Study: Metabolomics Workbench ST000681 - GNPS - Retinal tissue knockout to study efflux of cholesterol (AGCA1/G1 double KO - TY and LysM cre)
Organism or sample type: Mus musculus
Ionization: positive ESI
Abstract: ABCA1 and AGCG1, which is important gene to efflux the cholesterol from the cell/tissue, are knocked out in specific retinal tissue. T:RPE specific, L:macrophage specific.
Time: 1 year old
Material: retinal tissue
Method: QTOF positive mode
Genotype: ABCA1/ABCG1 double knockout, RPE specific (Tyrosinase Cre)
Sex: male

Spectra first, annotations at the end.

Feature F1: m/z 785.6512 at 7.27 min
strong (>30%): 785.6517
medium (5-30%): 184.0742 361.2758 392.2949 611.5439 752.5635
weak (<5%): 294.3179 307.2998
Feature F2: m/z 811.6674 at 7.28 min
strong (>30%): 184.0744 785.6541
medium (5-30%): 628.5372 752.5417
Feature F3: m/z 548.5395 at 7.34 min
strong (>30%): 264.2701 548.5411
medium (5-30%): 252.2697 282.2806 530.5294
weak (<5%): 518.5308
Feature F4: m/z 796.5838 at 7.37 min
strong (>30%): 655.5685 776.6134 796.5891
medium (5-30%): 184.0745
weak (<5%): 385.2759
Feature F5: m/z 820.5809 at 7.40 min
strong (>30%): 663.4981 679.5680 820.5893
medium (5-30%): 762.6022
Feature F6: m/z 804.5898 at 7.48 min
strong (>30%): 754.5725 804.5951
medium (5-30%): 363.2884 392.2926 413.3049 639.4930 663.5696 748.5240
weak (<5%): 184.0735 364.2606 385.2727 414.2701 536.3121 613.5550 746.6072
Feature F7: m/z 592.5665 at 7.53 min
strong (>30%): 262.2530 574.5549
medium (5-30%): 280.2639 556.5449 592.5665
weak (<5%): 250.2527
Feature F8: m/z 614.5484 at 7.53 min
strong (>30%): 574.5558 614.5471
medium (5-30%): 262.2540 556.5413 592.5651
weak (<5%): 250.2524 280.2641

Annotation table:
F1 (785.6512): SM 40:2;O2, C45H89N2O6P, [M+H]+; sphingomyelin by its class-specific fragments. Co-elutes with F2, which gives this ion as a fragment: possibly formed in the source.
F2 (811.6674): Fragments are those of a sphingomyelin. Mass fits SM 42:3;O2, C47H91N2O6P, as [M+H]+.
F3 (548.5395): The ion is C36H70NO2+.
F4 (796.5838): The ion is C45H83NO8P+. Likely class: Glycerophospholipids.
F5 (820.5809): Level 3: PE 42:6 | C47H82NO8P | [M+H]+.
F6 (804.5898): The ion is C47H83NO7P+.
F7 (592.5665): The ion is C38H74NO3+.
F8 (614.5484): Likely formula C38H73NO3 ([M+Na]+, ion C38H73NNaO3+).
